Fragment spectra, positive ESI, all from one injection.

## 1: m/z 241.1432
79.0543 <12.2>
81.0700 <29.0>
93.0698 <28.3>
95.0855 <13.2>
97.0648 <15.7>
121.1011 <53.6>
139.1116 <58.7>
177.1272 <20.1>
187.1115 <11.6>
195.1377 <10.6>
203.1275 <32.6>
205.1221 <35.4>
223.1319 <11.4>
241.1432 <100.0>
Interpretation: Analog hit: Sebacic acid | O=C(O)CCCCCCCCC(=O)O | [M+H-H2O]+ | delta +56.0262 | +C3H4O. (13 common, 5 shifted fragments) Ion formula C13H21O4+. Treat the relationship as a lead only. RT = 3.4 min.
Fragment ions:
m/z 79.0543 C6H7+ loss of C7H14O4
m/z 81.0700 C6H9+ loss of C7H12O4
m/z 93.0698 C7H9+ loss of C6H12O4
m/z 95.0855 C7H11+ loss of C6H10O4
m/z 97.0648 C6H9O+ loss of C7H12O3
m/z 139.1116 C9H15O+ loss of C4H6O3
m/z 177.1272 C12H17O+ loss of CH2O2 + H2O
m/z 187.1115 C13H15O+ loss of 3 H2O
m/z 195.1377 C12H19O2+ loss of CH2O2
m/z 205.1221 C13H17O2+ loss of 2 H2O
m/z 223.1319 C13H19O3+ loss of H2O
m/z 241.1432 precursor

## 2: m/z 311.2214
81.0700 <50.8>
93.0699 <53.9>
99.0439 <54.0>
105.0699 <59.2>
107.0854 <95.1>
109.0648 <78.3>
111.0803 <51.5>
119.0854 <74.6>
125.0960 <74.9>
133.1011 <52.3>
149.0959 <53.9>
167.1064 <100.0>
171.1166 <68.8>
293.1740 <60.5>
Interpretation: Ion formula C18H31O4+; adduct and structure open. Estimated probability 1.00. RT = 3.4 min.
Fragment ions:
m/z 81.0700 C6H9+
m/z 93.0699 C7H9+
m/z 99.0439 C5H7O2+
m/z 105.0699 C8H9+
m/z 107.0854 C8H11+
m/z 109.0648 C7H9O+
m/z 111.0803 C7H11O+
m/z 119.0854 C9H11+ loss of C9H20O4
m/z 133.1011 C10H13+ loss of C8H18O4
m/z 149.0959 C10H13O+ loss of C8H18O3
m/z 167.1064 C10H15O2+ loss of C8H16O2
m/z 171.1166 C13H15+ loss of C5H16O4

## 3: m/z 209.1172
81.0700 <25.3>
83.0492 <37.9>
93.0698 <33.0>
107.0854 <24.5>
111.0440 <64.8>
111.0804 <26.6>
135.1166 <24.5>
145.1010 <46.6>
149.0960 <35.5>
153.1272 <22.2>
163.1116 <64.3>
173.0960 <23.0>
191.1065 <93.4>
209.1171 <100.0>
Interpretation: Ion formula C12H17O3+; adduct and structure open. Estimated probability 1.00. RT = 3.4 min.
Fragment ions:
m/z 81.0700 C6H9+ loss of C6H8O3
m/z 83.0492 C5H7O+ loss of C7H10O2
m/z 93.0698 C7H9+ loss of C5H8O3
m/z 107.0854 C8H11+ loss of C4H6O3
m/z 111.0440 C6H7O2+ loss of C6H10O
m/z 111.0804 C7H11O+ loss of C5H6O2
m/z 135.1166 C10H15+ loss of C2H2O3
m/z 145.1010 C11H13+ loss of CH2O2 + H2O
m/z 149.0960 C10H13O+ loss of C2H4O2
m/z 153.1272 C10H17O+ loss of C2O2
m/z 163.1116 C11H15O+ loss of CH2O2
m/z 173.0960 C12H13O+ loss of 2 H2O
m/z 191.1065 C12H15O2+ loss of H2O
m/z 209.1171 precursor

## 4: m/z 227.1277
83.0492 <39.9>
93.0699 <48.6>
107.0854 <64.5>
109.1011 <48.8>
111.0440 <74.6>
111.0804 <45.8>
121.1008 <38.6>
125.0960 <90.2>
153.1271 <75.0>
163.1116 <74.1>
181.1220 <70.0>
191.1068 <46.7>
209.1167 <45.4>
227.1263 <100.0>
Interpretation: Ion formula C12H19O4+; adduct and structure open. Estimated probability 1.00. RT = 3.4 min.
Fragment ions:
m/z 83.0492 C5H7O+ loss of C7H12O3
m/z 93.0699 C7H9+ loss of C5H10O4
m/z 107.0854 C8H11+ loss of C4H8O4
m/z 109.1011 C8H13+ loss of C4H6O4
m/z 111.0440 C6H7O2+ loss of C6H12O2
m/z 111.0804 C7H11O+ loss of C5H8O3
m/z 153.1271 C10H17O+ loss of C2H2O3
m/z 163.1116 C11H15O+ loss of CH2O2 + H2O
m/z 181.1220 C11H17O2+ loss of CH2O2
m/z 191.1068 C12H15O2+ loss of 2 H2O
m/z 209.1167 C12H17O3+ loss of H2O
m/z 227.1263 precursor

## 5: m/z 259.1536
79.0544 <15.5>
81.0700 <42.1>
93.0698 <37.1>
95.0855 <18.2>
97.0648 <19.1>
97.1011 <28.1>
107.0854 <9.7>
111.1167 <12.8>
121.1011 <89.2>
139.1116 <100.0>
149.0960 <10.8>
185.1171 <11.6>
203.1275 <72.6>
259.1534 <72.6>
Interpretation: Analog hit: 10-Methoxy-10-oxodecanoic acid | COC(=O)CCCCCCCCC(=O)O | [M+H]+ | delta +42.0106 | +C2H2O. (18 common, 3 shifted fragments) So [M+H]+ of C13H22O5. Treat the relationship as a lead only. RT = 3.4 min.
Fragment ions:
m/z 79.0544 C6H7+ loss of C7H16O5
m/z 81.0700 C6H9+ loss of C7H14O5
m/z 93.0698 C7H9+ loss of C6H14O5
m/z 95.0855 C7H11+ loss of C6H12O5
m/z 97.0648 C6H9O+ loss of C7H14O4
m/z 97.1011 C7H13+ loss of C6H10O5
m/z 107.0854 C8H11+ loss of C5H12O5
m/z 111.1167 C8H15+ loss of C5H8O5
m/z 139.1116 C9H15O+ loss of C4H8O4
m/z 149.0960 C10H13O+ loss of C3H10O4
m/z 185.1171 C10H17O3+ loss of C3H6O2
m/z 203.1275 C10H19O4+ loss of C3H4O
m/z 259.1534 precursor

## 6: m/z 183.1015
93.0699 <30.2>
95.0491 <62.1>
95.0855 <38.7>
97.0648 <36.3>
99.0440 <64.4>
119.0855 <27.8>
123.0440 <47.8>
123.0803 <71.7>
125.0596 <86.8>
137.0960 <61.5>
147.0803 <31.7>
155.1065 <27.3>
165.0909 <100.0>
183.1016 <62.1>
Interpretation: Ion formula C10H15O3+; adduct and structure open. Estimated probability 1.00. RT = 3.4 min.
Fragment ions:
m/z 93.0699 C7H9+ loss of C3H6O3
m/z 95.0491 C6H7O+ loss of C4H8O2
m/z 95.0855 C7H11+ loss of C3H4O3
m/z 97.0648 C6H9O+ loss of C4H6O2
m/z 99.0440 C5H7O2+ loss of C5H8O
m/z 119.0855 C9H11+ loss of CH2O2 + H2O
m/z 123.0440 C7H7O2+ loss of C3H8O
m/z 125.0596 C7H9O2+ loss of C3H6O
m/z 137.0960 C9H13O+ loss of CH2O2
m/z 147.0803 C10H11O+ loss of 2 H2O
m/z 155.1065 C9H15O2+ loss of CO
m/z 165.0909 C10H13O2+ loss of H2O
m/z 183.1016 precursor

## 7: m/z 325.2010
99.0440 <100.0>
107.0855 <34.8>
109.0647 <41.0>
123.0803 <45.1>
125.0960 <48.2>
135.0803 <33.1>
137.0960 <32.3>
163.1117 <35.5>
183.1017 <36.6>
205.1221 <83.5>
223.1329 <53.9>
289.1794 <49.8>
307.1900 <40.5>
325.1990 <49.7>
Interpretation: Ion formula probably C18H29O5+. Estimated probability 0.88. RT = 3.4 min.
Fragment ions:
m/z 99.0440 C5H7O2+
m/z 107.0855 C8H11+
m/z 109.0647 C7H9O+
m/z 137.0960 C9H13O+ loss of C9H16O4
m/z 163.1117 C11H15O+ loss of C7H14O4
m/z 183.1017 C10H15O3+ loss of C8H14O2
m/z 205.1221 C13H17O2+ loss of C5H12O3
m/z 223.1329 C13H19O3+ loss of C5H10O2
m/z 289.1794 C18H25O3+ loss of 2 H2O
m/z 307.1900 C18H27O4+ loss of H2O
m/z 325.1990 precursor

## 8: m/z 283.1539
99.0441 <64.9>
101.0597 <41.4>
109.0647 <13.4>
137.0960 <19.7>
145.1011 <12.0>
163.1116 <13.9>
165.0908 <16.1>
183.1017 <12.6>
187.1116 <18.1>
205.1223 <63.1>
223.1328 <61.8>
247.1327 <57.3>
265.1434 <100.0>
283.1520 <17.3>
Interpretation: Ion formula C15H23O5+; adduct and structure open. Estimated probability 1.00. RT = 3.4 min.
Fragment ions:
m/z 99.0441 C5H7O2+ loss of C10H16O3
m/z 101.0597 C5H9O2+ loss of C10H14O3
m/z 109.0647 C7H9O+ loss of C8H14O4
m/z 137.0960 C9H13O+ loss of C6H10O4
m/z 145.1011 C11H13+ loss of C4H10O5
m/z 163.1116 C11H15O+ loss of C4H8O4
m/z 165.0908 C10H13O2+ loss of C5H10O3
m/z 183.1017 C10H15O3+ loss of C5H8O2
m/z 187.1116 C13H15O+ loss of C2H8O4
m/z 205.1223 C13H17O2+ loss of C2H6O3
m/z 223.1328 C13H19O3+ loss of C2H4O2
m/z 247.1327 C15H19O3+ loss of 2 H2O
m/z 265.1434 C15H21O4+ loss of H2O
m/z 283.1520 precursor

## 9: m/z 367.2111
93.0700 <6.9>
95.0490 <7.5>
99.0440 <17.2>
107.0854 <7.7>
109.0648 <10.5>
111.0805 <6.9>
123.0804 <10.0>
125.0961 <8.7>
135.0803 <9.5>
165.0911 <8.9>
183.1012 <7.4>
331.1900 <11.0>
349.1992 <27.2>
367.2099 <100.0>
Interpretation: Ion formula C20H31O6+; adduct and structure open. Estimated probability 0.94. RT = 3.4 min.
Fragment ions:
m/z 93.0700 C7H9+
m/z 95.0490 C6H7O+
m/z 99.0440 C5H7O2+
m/z 107.0854 C8H11+
m/z 109.0648 C7H9O+
m/z 111.0805 C7H11O+
m/z 165.0911 C10H13O2+
m/z 183.1012 C10H15O3+ loss of C10H16O3
m/z 331.1900 C20H27O4+ loss of 2 H2O
m/z 349.1992 C20H29O5+ loss of H2O
m/z 367.2099 precursor

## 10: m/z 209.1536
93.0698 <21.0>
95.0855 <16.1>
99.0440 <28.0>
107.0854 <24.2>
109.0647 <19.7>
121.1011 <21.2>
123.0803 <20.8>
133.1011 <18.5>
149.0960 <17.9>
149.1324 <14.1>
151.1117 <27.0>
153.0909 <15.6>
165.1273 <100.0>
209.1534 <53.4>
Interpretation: Ion formula C13H21O2+; adduct and structure open. Estimated probability 1.00. RT = 3.5 min.
Fragment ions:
m/z 93.0698 C7H9+ loss of C6H12O2
m/z 95.0855 C7H11+ loss of C6H10O2
m/z 99.0440 C5H7O2+ loss of C8H14
m/z 107.0854 C8H11+ loss of C5H10O2
m/z 109.0647 C7H9O+ loss of C6H12O
m/z 133.1011 C10H13+ loss of C3H8O2
m/z 149.0960 C10H13O+ loss of C3H8O
m/z 149.1324 C11H17+ loss of C2H4O2
m/z 151.1117 C10H15O+ loss of C3H6O
m/z 153.0909 C9H13O2+ loss of C4H8
m/z 165.1273 C11H17O+ loss of C2H4O
m/z 209.1534 precursor

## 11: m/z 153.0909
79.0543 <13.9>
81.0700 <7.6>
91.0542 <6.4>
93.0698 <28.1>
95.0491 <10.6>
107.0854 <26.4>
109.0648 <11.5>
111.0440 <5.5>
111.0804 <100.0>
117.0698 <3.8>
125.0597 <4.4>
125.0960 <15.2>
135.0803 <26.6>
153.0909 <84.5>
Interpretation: Ion formula C9H13O2+; adduct and structure open. Estimated probability 1.00. RT = 3.5 min.
Fragment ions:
m/z 79.0543 C6H7+ loss of C3H6O2
m/z 81.0700 C6H9+ loss of C3H4O2
m/z 91.0542 C7H7+ loss of C2H6O2
m/z 93.0698 C7H9+ loss of C2H4O2
m/z 95.0491 C6H7O+ loss of C3H6O
m/z 107.0854 C8H11+ loss of CH2O2
m/z 109.0648 C7H9O+ loss of C2H4O
m/z 111.0440 C6H7O2+ loss of C3H6
m/z 111.0804 C7H11O+ loss of C2H2O
m/z 125.0597 C7H9O2+ loss of C2H4
m/z 153.0909 precursor

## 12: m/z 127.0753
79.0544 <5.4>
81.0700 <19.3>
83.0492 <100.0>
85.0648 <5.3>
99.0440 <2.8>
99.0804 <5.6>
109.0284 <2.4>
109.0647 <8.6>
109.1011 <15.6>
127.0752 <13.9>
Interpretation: Ion formula C7H11O2+; adduct and structure open. Estimated probability 1.00. RT = 3.5 min.
Fragment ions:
m/z 79.0544 C6H7+ loss of CH4O2
m/z 81.0700 C6H9+ loss of CH2O2
m/z 83.0492 C5H7O+ loss of C2H4O
m/z 85.0648 C5H9O+ loss of C2H2O
m/z 99.0804 C6H11O+ loss of CO
m/z 109.0647 C7H9O+ loss of H2O
m/z 127.0752 precursor

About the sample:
Organism listed for the study: Homo sapiens
MS platform: Q Exactive
Material: surface swab
Extract: ethanol
Setting: house
Title: Homechem LCMS data
